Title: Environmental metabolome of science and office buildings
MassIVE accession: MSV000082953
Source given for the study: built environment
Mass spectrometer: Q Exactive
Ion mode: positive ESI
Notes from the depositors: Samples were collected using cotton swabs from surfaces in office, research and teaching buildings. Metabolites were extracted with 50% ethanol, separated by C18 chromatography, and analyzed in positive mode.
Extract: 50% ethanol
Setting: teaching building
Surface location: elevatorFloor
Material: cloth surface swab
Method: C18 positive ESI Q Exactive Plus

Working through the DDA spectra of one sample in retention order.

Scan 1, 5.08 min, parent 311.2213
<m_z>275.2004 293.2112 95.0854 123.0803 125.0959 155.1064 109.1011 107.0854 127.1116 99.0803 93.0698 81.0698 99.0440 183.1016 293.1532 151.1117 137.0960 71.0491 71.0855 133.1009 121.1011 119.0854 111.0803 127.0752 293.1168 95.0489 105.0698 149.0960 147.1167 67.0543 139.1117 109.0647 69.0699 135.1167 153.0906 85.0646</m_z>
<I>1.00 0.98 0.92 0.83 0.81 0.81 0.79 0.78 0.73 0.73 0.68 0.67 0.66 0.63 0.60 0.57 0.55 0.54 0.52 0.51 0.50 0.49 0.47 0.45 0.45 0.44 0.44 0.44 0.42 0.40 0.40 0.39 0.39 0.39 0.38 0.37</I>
<assignment>"C18H27O2+ (loss of 2 H2O)" "C18H29O3+ (loss of H2O)" "C7H11+" "C8H11O+" "C8H13O+" "C9H15O2+" "C8H13+" "C8H11+" "C8H15O+" "C6H11O+" "C7H9+" "C6H9+" "C5H7O2+" "C10H15O3+" "" "C10H15O+" "C9H13O+" "C4H7O+" "C5H11+" "C10H13+" "C9H13+" "C9H11+" "C7H11O+" "C7H11O2+" "" "C6H7O+" "C8H9+" "C10H13O+" "C11H15+" "C5H7+" "C9H15O+" "C7H9O+" "C5H9+" "C10H15+" "C9H13O2+" "C5H9O+"</assignment>
Assignment: Ion formula C18H31O4+; adduct and structure open. Confidence 1.00.

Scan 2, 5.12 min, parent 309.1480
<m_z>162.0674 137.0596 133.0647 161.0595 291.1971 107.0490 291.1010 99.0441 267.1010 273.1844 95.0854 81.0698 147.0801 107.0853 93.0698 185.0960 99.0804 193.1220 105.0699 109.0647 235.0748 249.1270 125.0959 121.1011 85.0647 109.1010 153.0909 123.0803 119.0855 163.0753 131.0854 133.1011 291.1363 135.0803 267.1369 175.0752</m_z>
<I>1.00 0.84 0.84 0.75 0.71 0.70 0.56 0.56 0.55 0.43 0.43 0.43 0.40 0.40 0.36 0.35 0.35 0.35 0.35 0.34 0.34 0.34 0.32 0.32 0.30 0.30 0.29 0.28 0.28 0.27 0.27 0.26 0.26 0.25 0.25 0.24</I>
<assignment>"C10H10O2+•" "C8H9O2+" "C9H9O+" "C10H9O2+" "" "C7H7O+" "" "C5H7O2+" "C17H15O3+ (loss of C3H6)" "" "C7H11+" "C6H9+" "C10H11O+" "C8H11+" "C7H9+" "C13H13O+" "C6H11O+" "C12H17O2+" "C8H9+" "C7H9O+" "C16H11O2+ (loss of C4H10O)" "C18H17O+ (loss of C2H4O2)" "C8H13O+" "C9H13+" "C5H9O+" "C8H13+" "C9H13O2+" "C8H11O+" "C9H11+" "C10H11O2+" "C10H11+" "C10H13+" "" "C9H11O+" "C18H19O2+ (loss of C2H2O)" "C11H11O2+"</assignment>
Assignment: Ion formula probably C20H21O3+. Confidence 0.81.

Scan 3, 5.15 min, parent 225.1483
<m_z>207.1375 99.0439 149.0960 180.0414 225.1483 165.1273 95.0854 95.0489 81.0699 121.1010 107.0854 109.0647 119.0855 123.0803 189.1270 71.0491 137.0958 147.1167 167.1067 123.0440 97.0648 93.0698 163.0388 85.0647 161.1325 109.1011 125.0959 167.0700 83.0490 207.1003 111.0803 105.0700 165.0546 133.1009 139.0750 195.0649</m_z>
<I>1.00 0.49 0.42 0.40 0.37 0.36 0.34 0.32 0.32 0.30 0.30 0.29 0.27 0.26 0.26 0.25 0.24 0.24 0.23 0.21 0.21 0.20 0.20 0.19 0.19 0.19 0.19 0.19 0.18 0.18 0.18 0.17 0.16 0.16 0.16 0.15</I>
<assignment>"C13H19O2+ (loss of H2O)" "C5H7O2+" "C10H13O+ (loss of C3H8O2)" "" "C13H21O3+ (precursor)" "C11H17O+ (loss of C2H4O2)" "C7H11+" "C6H7O+" "C6H9+" "C9H13+" "C8H11+" "C7H9O+" "C9H11+" "C8H11O+" "C13H17O+ (loss of 2 H2O)" "C4H7O+" "C9H13O+ (loss of C4H8O2)" "C11H15+ (loss of C2H6O3)" "C10H15O2+ (loss of C3H6O)" "C7H7O2+" "C6H9O+" "C7H9+" "" "C5H9O+" "C12H17+ (loss of CH2O2 + H2O)" "C8H13+" "C8H13O+" "C9H11O3+ (loss of C4H10)" "C5H7O+" "" "C7H11O+" "C8H9+" "" "C10H13+ (loss of C3H8O3)" "C8H11O2+ (loss of C5H10O)" ""</assignment>
Assignment: Ion formula C13H21O3+; adduct and structure open. Confidence 1.00.

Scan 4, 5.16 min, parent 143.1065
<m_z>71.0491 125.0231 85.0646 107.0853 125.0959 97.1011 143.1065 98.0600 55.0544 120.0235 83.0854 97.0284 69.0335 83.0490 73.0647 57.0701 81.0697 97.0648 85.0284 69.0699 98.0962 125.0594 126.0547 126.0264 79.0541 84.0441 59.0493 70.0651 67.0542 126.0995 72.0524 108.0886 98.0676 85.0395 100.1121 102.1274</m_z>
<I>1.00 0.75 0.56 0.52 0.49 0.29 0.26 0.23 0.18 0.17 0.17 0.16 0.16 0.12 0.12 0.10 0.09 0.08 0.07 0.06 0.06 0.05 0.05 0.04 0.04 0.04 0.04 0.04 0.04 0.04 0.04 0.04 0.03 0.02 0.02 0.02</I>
<assignment>"C4H7O+ (loss of C4H8O)" "" "C5H9O+ (loss of C3H6O)" "C8H11+ (loss of 2 H2O)" "C8H13O+ (loss of H2O)" "C7H13+ (loss of CH2O2)" "C8H15O2+ (precursor)" "" "C4H7+ (loss of C4H8O2)" "" "C6H11+ (loss of C2H4O2)" "" "C4H5O+ (loss of C4H10O)" "C5H7O+ (loss of C3H8O)" "C4H9O+ (loss of C4H6O)" "C4H9+ (loss of C4H6O2)" "C6H9+ (loss of C2H6O2)" "C6H9O+ (loss of C2H6O)" "C4H5O2+ (loss of C4H10)" "C5H9+ (loss of C3H6O2)" "" "" "" "" "C6H7+ (loss of C2H8O2)" "" "C3H7O+ (loss of C5H8O)" "" "" "" "" "" "" "" "" ""</assignment>
Assignment: Ion formula C8H15O2+; adduct and structure open. Confidence 1.00.

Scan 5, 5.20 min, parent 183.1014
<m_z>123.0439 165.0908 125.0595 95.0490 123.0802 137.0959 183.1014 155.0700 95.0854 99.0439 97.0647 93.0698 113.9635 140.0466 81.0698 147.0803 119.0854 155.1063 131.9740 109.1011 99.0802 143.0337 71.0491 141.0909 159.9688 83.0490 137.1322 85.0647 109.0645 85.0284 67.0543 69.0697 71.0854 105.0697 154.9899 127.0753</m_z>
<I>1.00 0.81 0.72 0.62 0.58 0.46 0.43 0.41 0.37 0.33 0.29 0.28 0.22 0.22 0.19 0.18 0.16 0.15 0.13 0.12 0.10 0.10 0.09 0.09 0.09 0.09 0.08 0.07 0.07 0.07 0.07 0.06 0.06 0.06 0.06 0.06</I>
<assignment>"C7H7O2+ (loss of C3H8O)" "C10H13O2+ (loss of H2O)" "C7H9O2+ (loss of C3H6O)" "C6H7O+ (loss of C4H8O2)" "C8H11O+ (loss of C2H4O2)" "C9H13O+ (loss of CH2O2)" "C10H15O3+ (precursor)" "C8H11O3+ (loss of C2H4)" "C7H11+ (loss of C3H4O3)" "C5H7O2+ (loss of C5H8O)" "C6H9O+ (loss of C4H6O2)" "C7H9+ (loss of C3H6O3)" "" "C7H8O3+•" "C6H9+" "C10H11O+ (loss of 2 H2O)" "C9H11+ (loss of CH2O2 + H2O)" "C9H15O2+ (loss of CO)" "" "C8H13+ (loss of C2H2O3)" "C6H11O+ (loss of C4H4O2)" "" "C4H7O+" "C8H13O2+ (loss of C2H2O)" "" "C5H7O+" "" "C5H9O+ (loss of C5H6O2)" "C7H9O+ (loss of C3H6O2)" "C4H5O2+ (loss of C6H10O)" "C5H7+" "C5H9+" "C5H11+" "C8H9+ (loss of C2H6O3)" "" "C7H11O2+ (loss of C3H4O)"</assignment>
Assignment: Ion formula C10H15O3+; adduct and structure open. Confidence 1.00.

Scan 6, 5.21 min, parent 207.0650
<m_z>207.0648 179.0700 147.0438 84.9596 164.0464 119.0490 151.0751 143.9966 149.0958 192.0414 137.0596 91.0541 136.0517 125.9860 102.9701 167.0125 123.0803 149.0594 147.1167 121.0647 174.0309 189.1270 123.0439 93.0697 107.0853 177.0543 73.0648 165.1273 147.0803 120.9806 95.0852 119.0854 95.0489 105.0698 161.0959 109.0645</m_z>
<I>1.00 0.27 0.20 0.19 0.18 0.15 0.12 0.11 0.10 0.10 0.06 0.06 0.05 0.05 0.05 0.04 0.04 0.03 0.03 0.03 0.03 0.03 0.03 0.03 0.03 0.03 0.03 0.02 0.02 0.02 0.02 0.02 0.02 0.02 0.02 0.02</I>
<assignment>"C11H11O4+ (precursor)" "C10H11O3+ (loss of CO)" "C9H7O2+ (loss of C2H4O2)" "" "C9H8O3+•" "C8H7O+ (loss of C3H4O3)" "C9H11O2+ (loss of C2O2)" "" "" "C10H8O4+•" "C8H9O2+ (loss of C3H2O2)" "C7H7+" "C8H8O2+•" "" "" "" "C8H11O+ (loss of C3O3)" "C9H9O2+ (loss of C2H2O2)" "" "C8H9O+ (loss of C3H2O3)" "C10H6O3+•" "" "C7H7O2+ (loss of C4H4O2)" "C7H9+" "C8H11+ (loss of C3O4)" "C10H9O3+ (loss of CH2O)" "" "" "" "" "" "C9H11+ (loss of C2O4)" "C6H7O+" "C8H9+" "" "C7H9O+ (loss of C4H2O3)"</assignment>
Assignment: Ion C11H11O4+, likely [M+H]+ of C11H10O4; structure open. Confidence 0.95.

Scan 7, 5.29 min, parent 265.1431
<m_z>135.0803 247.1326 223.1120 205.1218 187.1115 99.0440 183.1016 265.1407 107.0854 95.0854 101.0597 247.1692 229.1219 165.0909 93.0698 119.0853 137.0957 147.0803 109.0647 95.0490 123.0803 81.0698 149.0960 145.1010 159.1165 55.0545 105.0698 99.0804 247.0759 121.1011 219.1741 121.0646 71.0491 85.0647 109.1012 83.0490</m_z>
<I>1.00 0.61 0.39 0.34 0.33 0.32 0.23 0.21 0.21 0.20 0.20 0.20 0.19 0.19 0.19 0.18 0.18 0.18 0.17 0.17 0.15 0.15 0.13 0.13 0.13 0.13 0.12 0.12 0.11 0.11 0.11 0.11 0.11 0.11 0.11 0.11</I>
<assignment>"C9H11O+" "C15H19O3+ (loss of H2O)" "" "C13H17O2+ (loss of C2H4O2)" "C13H15O+ (loss of C2H6O3)" "C5H7O2+" "C10H15O3+ (loss of C5H6O)" "C15H21O4+ (precursor)" "C8H11+" "C7H11+" "C5H9O2+" "" "C15H17O2+ (loss of 2 H2O)" "C10H13O2+" "C7H9+" "C9H11+" "C9H13O+" "C10H11O+" "C7H9O+" "C6H7O+" "C8H11O+" "C6H9+" "C10H13O+" "C11H13+" "C12H15+" "C4H7+" "C8H9+" "C6H11O+" "" "C9H13+" "" "C8H9O+" "C4H7O+" "C5H9O+" "C8H13+" "C5H7O+"</assignment>
Assignment: Ion formula C15H21O4+; adduct and structure open. Confidence 1.00.

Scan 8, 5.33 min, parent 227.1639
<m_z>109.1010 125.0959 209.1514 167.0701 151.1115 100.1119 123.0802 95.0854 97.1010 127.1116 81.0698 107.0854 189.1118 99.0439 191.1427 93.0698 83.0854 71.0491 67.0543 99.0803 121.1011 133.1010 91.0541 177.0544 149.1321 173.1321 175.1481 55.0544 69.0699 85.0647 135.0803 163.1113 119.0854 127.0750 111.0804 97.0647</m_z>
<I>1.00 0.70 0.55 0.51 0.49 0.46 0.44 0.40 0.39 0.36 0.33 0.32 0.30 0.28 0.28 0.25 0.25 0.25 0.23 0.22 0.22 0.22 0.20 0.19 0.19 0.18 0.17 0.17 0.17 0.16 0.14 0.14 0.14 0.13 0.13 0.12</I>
<assignment>"C8H13+" "C8H13O+" "" "" "C10H15O+ (loss of C3H8O2)" "" "C8H11O+" "C7H11+" "C7H13+" "C8H15O+" "C6H9+" "C8H11+" "" "C5H7O2+" "C13H19O+ (loss of 2 H2O)" "C7H9+" "C6H11+" "C4H7O+" "C5H7+" "C6H11O+" "C9H13+" "C10H13+ (loss of C3H10O3)" "C7H7+" "" "C11H17+ (loss of C2H6O3)" "C13H17+ (loss of 3 H2O)" "" "C4H7+" "C5H9+" "C5H9O+" "" "C11H15O+ (loss of C2H8O2)" "C9H11+" "C7H11O2+" "C7H11O+" "C6H9O+"</assignment>
Assignment: Ion C13H23O3+, likely [M+H]+ of C13H22O3; structure open. Confidence 0.91.

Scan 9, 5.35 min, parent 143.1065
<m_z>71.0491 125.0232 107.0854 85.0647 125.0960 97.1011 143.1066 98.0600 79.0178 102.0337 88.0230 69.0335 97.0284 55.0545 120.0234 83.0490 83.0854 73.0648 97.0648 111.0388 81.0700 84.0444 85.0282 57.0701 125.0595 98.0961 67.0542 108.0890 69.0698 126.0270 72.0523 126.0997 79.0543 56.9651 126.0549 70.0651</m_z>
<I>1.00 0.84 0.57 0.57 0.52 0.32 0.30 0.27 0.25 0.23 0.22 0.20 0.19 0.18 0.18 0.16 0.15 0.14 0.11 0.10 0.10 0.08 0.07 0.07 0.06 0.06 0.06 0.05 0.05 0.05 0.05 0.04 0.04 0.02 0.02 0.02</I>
<assignment>"C4H7O+ (loss of C4H8O)" "" "C8H11+ (loss of 2 H2O)" "C5H9O+ (loss of C3H6O)" "C8H13O+ (loss of H2O)" "C7H13+ (loss of CH2O2)" "C8H15O2+ (precursor)" "" "" "" "" "C4H5O+ (loss of C4H10O)" "" "C4H7+ (loss of C4H8O2)" "" "C5H7O+ (loss of C3H8O)" "C6H11+ (loss of C2H4O2)" "C4H9O+ (loss of C4H6O)" "C6H9O+ (loss of C2H6O)" "" "C6H9+ (loss of C2H6O2)" "" "C4H5O2+ (loss of C4H10)" "C4H9+ (loss of C4H6O2)" "" "" "C5H7+ (loss of C3H8O2)" "" "C5H9+ (loss of C3H6O2)" "" "" "" "C6H7+ (loss of C2H8O2)" "" "" ""</assignment>
Assignment: Ion formula C8H15O2+; adduct and structure open. Confidence 1.00.

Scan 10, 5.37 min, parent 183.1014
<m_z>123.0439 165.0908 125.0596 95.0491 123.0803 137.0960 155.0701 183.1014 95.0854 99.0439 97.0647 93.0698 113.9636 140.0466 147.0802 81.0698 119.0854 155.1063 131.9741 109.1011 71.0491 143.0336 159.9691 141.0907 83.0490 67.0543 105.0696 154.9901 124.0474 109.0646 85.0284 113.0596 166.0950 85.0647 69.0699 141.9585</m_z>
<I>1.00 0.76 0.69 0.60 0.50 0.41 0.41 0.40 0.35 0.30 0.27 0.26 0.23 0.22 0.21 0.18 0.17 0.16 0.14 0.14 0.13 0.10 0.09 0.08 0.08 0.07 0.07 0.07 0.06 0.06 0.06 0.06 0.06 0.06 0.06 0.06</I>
<assignment>"C7H7O2+ (loss of C3H8O)" "C10H13O2+ (loss of H2O)" "C7H9O2+ (loss of C3H6O)" "C6H7O+ (loss of C4H8O2)" "C8H11O+ (loss of C2H4O2)" "C9H13O+ (loss of CH2O2)" "C8H11O3+ (loss of C2H4)" "C10H15O3+ (precursor)" "C7H11+ (loss of C3H4O3)" "C5H7O2+ (loss of C5H8O)" "C6H9O+ (loss of C4H6O2)" "C7H9+ (loss of C3H6O3)" "" "C7H8O3+•" "C10H11O+ (loss of 2 H2O)" "C6H9+" "C9H11+ (loss of CH2O2 + H2O)" "C9H15O2+ (loss of CO)" "" "C8H13+ (loss of C2H2O3)" "C4H7O+" "" "" "C8H13O2+ (loss of C2H2O)" "C5H7O+" "C5H7+" "C8H9+ (loss of C2H6O3)" "" "" "C7H9O+ (loss of C3H6O2)" "C4H5O2+ (loss of C6H10O)" "C6H9O2+ (loss of C4H6O)" "" "C5H9O+ (loss of C5H6O2)" "C5H9+" ""</assignment>
Assignment: Ion formula C10H15O3+; adduct and structure open. Confidence 1.00.

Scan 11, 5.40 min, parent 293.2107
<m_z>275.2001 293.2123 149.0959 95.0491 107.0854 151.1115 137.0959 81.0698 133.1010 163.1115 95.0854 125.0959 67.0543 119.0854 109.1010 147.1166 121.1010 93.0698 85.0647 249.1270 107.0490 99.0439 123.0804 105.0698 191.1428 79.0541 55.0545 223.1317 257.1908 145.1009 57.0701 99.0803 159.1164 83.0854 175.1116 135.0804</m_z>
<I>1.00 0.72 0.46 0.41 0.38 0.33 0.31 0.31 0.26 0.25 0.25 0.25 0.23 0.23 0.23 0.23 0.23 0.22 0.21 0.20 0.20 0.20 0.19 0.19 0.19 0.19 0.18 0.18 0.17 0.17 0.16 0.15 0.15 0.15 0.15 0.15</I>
<assignment>"C18H27O2+ (loss of H2O)" "C18H29O3+ (precursor)" "C10H13O+" "C6H7O+" "C8H11+" "C10H15O+" "C9H13O+" "C6H9+" "C10H13+" "C11H15O+" "C7H11+" "C8H13O+" "C5H7+" "C9H11+" "C8H13+" "C11H15+" "C9H13+" "C7H9+" "C5H9O+" "" "C7H7O+" "C5H7O2+" "C8H11O+" "C8H9+" "C13H19O+" "C6H7+" "C4H7+" "C13H19O3+ (loss of C5H10)" "" "C11H13+" "C4H9+" "C6H11O+" "C12H15+" "C6H11+" "C12H15O+" "C9H11O+"</assignment>
Assignment: Ion formula C18H29O3+; adduct and structure open. Class: Fatty Acyls. Confidence 1.00.

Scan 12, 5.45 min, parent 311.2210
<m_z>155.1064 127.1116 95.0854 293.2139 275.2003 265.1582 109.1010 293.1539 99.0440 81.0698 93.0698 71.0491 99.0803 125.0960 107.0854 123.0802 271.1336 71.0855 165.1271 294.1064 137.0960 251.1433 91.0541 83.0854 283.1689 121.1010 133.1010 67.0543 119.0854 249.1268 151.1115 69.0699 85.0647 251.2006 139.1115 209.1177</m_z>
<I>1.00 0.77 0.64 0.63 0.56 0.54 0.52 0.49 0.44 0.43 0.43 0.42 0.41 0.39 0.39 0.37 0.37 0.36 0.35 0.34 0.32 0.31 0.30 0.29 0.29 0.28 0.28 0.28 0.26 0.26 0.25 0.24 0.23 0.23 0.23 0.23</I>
<assignment>"C9H15O2+" "C8H15O+" "C7H11+" "" "C18H27O2+ (loss of 2 H2O)" "" "C8H13+" "" "C5H7O2+" "C6H9+" "C7H9+" "C4H7O+" "C6H11O+" "C8H13O+" "C8H11+" "C8H11O+" "" "C5H11+" "C11H17O+" "" "C9H13O+" "" "C7H7+" "C6H11+" "" "C9H13+" "C10H13+" "C5H7+" "C9H11+" "" "C10H15O+" "C5H9+" "C5H9O+" "C16H27O2+ (loss of C2H4O2)" "C9H15O+" "C12H17O3+"</assignment>
Assignment: Ion formula C18H31O4+; adduct and structure open. Confidence 1.00.
